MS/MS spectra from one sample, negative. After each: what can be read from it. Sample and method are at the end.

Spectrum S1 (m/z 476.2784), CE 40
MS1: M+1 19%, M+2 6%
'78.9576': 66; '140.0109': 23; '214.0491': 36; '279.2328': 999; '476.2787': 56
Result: [M-H]- of LPE 18:2, C23H44NO7P (rule-based lipid annotation). Retention time: 1.0 min.
Fragment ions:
  279.2328 C18H31O2- loss of C5H12NO5P
  476.2787 C23H43NO7P- precursor

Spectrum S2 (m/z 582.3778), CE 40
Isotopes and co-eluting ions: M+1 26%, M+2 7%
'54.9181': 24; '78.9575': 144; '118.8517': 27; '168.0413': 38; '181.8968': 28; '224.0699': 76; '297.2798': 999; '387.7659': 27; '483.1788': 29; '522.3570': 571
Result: Lipid: LPC 19:0 (C27H56NO7P, [M+HCOO]-). The spectrum gives chain length, not branching or attachment site. Retention time: 2.0 min.
Fragment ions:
  224.0699 C7H15NO5P-
  297.2798 C19H37O2-
  522.3570 C26H53NO7P- loss of C2H4O2

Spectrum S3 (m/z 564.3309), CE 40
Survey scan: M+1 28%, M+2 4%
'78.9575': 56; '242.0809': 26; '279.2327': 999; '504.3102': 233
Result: lysophosphatidylcholine; LPC 18:2; C26H50NO7P; [M+HCOO]-. Retention time: 1.0 min.
Fragment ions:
  279.2327 C18H31O2-
  504.3102 C25H47NO7P- loss of C2H4O2

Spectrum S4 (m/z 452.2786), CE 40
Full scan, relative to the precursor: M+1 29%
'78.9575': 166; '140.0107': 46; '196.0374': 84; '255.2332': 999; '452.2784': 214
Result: LPE 16:0, C21H44NO7P, [M-H]-; lysophosphatidylethanolamine by its class-specific fragments. Retention time: 1.3 min.
Fragment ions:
  196.0374 C5H11NO5P-
  255.2332 C16H31O2- loss of C5H12NO5P
  452.2784 C21H43NO7P- precursor

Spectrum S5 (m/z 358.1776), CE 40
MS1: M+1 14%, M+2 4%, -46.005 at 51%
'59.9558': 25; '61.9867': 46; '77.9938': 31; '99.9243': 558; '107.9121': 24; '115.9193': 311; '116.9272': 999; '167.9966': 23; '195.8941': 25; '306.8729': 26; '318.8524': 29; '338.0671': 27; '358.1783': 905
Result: No annotation. Retention time: 2.7 min.

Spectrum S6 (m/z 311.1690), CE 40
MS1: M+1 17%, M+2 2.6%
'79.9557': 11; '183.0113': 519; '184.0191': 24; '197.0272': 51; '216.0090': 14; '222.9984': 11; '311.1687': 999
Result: C17H27O3S-; most likely C17H28O3S as [M-H]-. No structure assigned. Retention time: 1.2 min.
Fragment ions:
  183.0113 C8H7O3S- loss of C9H20
  197.0272 C9H9O3S- loss of C8H18
  311.1687 C17H27O3S- precursor
Structure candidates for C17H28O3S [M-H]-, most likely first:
  4-undecan-3-ylbenzenesulfonic acid, CCCCCCCCC(CC)c1ccc(S(=O)(=O)O)cc1, p=13%
  4-undecan-6-ylbenzenesulfonic acid, CCCCCC(CCCCC)c1ccc(S(=O)(=O)O)cc1, p=11%
  C11-LAS, CCCCCCC(CCCC)c1ccc(S(=O)(=O)O)cc1, p=7%
  4-undecan-2-ylbenzenesulfonic acid, CCCCCCCCCC(C)c1ccc(S(=O)(=O)O)cc1, p=7%
  none of these, p=62%

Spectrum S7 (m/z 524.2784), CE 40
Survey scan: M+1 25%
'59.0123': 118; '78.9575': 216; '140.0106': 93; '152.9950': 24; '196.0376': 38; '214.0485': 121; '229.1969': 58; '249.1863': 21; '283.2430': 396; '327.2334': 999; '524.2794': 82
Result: Lipid: LPE 22:6 (C27H44NO7P, [M-H]-). The chain is known only by its carbons and double bonds. Retention time: 0.9 min.
Fragment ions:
  214.0485 C5H13NO6P-
  229.1969 C17H25-
  283.2430 C21H31-
  327.2334 C22H31O2- loss of C5H12NO5P
  524.2794 C27H43NO7P- precursor

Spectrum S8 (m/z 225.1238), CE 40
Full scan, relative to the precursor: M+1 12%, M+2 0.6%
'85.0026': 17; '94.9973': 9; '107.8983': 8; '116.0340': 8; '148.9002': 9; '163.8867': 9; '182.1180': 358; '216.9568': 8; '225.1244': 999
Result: C11H17N2O3-; most likely C11H18N2O3 as [M-H]-. No structure assigned. Retention time: 0.7 min.
Fragment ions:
  182.1180 C10H16NO2- loss of HNCO
  225.1244 C11H17N2O3- precursor
Structure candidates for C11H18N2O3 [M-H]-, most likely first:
  pentobarbital, CCCC(C)C1(CC)C(=O)NC(=O)NC1=O, p=26%
  Amobarbital, CCC1(CCC(C)C)C(=O)N=C(O)NC1=O, p=22%
  5-ethyl-5-pentan-3-yl-1,3-diazinane-2,4,6-trione, CCC(CC)C1(CC)C(=O)NC(=O)NC1=O, p=5%
  5-ethyl-5-(2-methylbutyl)-1,3-diazinane-2,4,6-trione, CCC(C)CC1(CC)C(=O)NC(=O)NC1=O, p=3%
  none of these, p=44%

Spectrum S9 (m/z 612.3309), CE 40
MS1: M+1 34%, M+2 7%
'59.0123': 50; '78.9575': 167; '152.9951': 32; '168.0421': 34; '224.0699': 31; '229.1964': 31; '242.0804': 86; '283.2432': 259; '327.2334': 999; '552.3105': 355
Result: Fragments are those of a lysophosphatidylcholine. Mass fits LPC 22:6, C30H50NO7P, as [M+HCOO]-. Retention time: 0.9 min.
Fragment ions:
  242.0804 C7H17NO6P-
  283.2432 C21H31-
  327.2334 C22H31O2-
  552.3105 C29H47NO7P- loss of C2H4O2

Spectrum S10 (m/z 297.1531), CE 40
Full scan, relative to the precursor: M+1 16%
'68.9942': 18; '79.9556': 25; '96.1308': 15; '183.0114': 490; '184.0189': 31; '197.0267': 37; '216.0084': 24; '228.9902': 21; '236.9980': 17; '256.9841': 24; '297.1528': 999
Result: C16H25O3S-; most likely C16H26O3S as [M-H]-. No structure assigned. Retention time: 0.1 min.
Fragment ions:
  183.0114 C8H7O3S- loss of C8H18
  197.0267 C9H9O3S- loss of C7H16
  297.1528 C16H25O3S- precursor
Structure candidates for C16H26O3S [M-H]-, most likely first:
  4-decan-3-ylbenzenesulfonic acid, CCCCCCCC(CC)c1ccc(S(=O)(=O)O)cc1, p=18%
  4-decan-2-ylbenzenesulfonic acid, CCCCCCCCC(C)c1ccc(S(=O)(=O)O)cc1, p=7%
  4-decylbenzenesulfonic acid, CCCCCCCCCCc1ccc(S(=O)(=O)O)cc1, p=5%
  4-decan-5-ylbenzenesulfonic acid, CCCCCC(CCCC)c1ccc(S(=O)(=O)O)cc1, p=4%
  C10-LAS, CCCCCCC(CCC)c1ccc(S(=O)(=O)O)cc1, p=4%
  none of these, p=62%

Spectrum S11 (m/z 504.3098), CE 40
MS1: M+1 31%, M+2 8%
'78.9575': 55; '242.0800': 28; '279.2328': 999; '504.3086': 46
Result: C25H47NO7P-; most likely C25H48NO7P as [M-H]-. No structure assigned. Retention time: 1.0 min.
Fragment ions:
  279.2328 C18H31O2-
  504.3086 C25H47NO7P- precursor
Structure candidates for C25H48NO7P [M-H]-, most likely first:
  CCCCCC=CCC=CCCCCCCCC(=O)OCC(O)COP(=O)(O)OCCN(C)C (in silico), p=13%
  CCCCCC=CCC=CCCCCCCCC(=O)OC(CO)COP(=O)(O)OCCN(C)C, p=13%
  none of these, p=74%

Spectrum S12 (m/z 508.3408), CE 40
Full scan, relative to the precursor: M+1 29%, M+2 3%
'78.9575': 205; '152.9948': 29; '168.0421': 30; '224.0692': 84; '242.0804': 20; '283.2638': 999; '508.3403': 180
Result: C25H51NO7P-; most likely C25H52NO7P as [M-H]-. No structure assigned. Retention time: 1.7 min.
Fragment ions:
  224.0692 C7H15NO5P-
  283.2638 C18H35O2-
  508.3403 C25H51NO7P- precursor
Structure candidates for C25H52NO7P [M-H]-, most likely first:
  CCCCCCCCCCCCCCCCCC(=O)OCC(O)COP(=O)(O)OCCN(C)C, p=47%
  none of these, p=53%

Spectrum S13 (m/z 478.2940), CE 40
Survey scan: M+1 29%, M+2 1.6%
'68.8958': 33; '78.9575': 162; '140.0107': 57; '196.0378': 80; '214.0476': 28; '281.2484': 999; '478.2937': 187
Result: Lipid: LPE 18:1 (C23H46NO7P, [M-H]-). Double-bond position and branching are not determined. Retention time: 1.3 min.
Fragment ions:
  140.0107 C2H7NO4P-
  196.0378 C5H11NO5P-
  281.2484 C18H33O2- loss of C5H12NO5P
  478.2937 C23H45NO7P- precursor

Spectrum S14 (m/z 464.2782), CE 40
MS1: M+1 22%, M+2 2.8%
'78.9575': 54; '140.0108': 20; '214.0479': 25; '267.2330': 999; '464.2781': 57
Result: Level 3: LPE 17:1 | C22H44NO7P | [M-H]-. Retention time: 1.1 min.
Fragment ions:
  267.2330 C17H31O2- loss of C5H12NO5P
  464.2781 C22H43NO7P- precursor

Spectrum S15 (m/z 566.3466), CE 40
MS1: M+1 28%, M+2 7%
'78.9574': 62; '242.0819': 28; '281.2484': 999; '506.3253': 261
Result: lysophosphatidylcholine; LPC 18:1; C26H52NO7P; [M+HCOO]-. Double-bond position and branching are not determined. Retention time: 1.2 min.
Fragment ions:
  281.2484 C18H33O2-
  506.3253 C25H49NO7P- loss of C2H4O2

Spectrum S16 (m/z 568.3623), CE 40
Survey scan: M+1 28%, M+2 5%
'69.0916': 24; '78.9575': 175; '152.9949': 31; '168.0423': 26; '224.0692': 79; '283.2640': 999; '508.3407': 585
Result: lysophosphatidylcholine; LPC 18:0; C26H54NO7P; [M+HCOO]-. Retention time: 1.8 min.
Fragment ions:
  224.0692 C7H15NO5P-
  283.2640 C18H35O2-
  508.3407 C25H51NO7P- loss of C2H4O2

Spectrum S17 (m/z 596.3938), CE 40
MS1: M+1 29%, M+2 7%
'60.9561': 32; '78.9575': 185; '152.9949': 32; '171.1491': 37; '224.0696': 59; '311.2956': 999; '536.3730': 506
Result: Level 3: LPC 20:0 | C28H58NO7P | [M+HCOO]-. Retention time: 2.4 min.
Fragment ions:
  224.0696 C7H15NO5P-
  311.2956 C20H39O2-
  536.3730 C27H55NO7P- loss of C2H4O2

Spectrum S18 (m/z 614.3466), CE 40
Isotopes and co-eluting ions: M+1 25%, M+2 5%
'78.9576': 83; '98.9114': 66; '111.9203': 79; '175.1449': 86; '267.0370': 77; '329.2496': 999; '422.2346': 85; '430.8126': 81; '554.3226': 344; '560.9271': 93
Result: Lipid: LPC 22:5 (C30H52NO7P, [M+HCOO]-). Double-bond position and branching are not determined. Retention time: 1.0 min.

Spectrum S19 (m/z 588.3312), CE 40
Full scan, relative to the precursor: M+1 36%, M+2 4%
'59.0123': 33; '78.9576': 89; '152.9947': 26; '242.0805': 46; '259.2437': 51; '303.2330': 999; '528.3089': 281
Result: LPC 20:4, C28H50NO7P, [M+HCOO]-; lysophosphatidylcholine by its class-specific fragments. Retention time: 0.9 min.
Fragment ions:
  242.0805 C7H17NO6P-
  259.2437 C19H31-
  303.2330 C20H31O2-
  528.3089 C27H47NO7P- loss of C2H4O2

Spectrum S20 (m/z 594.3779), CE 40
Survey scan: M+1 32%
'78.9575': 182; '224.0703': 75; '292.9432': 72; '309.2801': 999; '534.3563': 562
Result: Lipid: LPC 20:1 (C28H56NO7P, [M+HCOO]-). Retention time: 1.8 min.
Fragment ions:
  309.2801 C20H37O2-
  534.3563 C27H53NO7P- loss of C2H4O2

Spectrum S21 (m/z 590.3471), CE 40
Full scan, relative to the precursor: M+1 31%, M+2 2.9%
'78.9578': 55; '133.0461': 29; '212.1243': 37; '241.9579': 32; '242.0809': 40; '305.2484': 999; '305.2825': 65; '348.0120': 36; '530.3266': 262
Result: Lipid: LPC 20:3 (C28H52NO7P, [M+HCOO]-). Double-bond position and branching are not determined. Retention time: 1.1 min.
Fragment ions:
  305.2484 C20H33O2-

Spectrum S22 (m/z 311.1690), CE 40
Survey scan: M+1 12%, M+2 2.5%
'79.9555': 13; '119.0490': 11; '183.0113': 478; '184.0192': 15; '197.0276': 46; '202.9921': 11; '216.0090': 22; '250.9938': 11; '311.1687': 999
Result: C17H27O3S-; most likely C17H28O3S as [M-H]-. No structure assigned. Retention time: 2.0 min.
Fragment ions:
  183.0113 C8H7O3S- loss of C9H20
  197.0276 C9H9O3S- loss of C8H18
  311.1687 C17H27O3S- precursor
Structure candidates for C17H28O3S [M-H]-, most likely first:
  4-undecan-3-ylbenzenesulfonic acid, CCCCCCCCC(CC)c1ccc(S(=O)(=O)O)cc1, p=13%
  4-undecan-6-ylbenzenesulfonic acid, CCCCCC(CCCCC)c1ccc(S(=O)(=O)O)cc1, p=11%
  C11-LAS, CCCCCCC(CCCC)c1ccc(S(=O)(=O)O)cc1, p=7%
  4-undecan-2-ylbenzenesulfonic acid, CCCCCCCCCC(C)c1ccc(S(=O)(=O)O)cc1, p=7%
  none of these, p=62%

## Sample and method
Source: Mus musculus
Instrument: Thermo Q Exactive Plus Orbitrap
Sample: treatment: transverse aortic constriction; genotype: Fgf21 floxed control (wild type); time: 8 weeks post-surgery; material: heart; method: negative ion mode, reversed phase C18; chromatography: Reversed phase; ACQUITY UPLC CSH C18 (100 x 2.1mm,1.7um)
Data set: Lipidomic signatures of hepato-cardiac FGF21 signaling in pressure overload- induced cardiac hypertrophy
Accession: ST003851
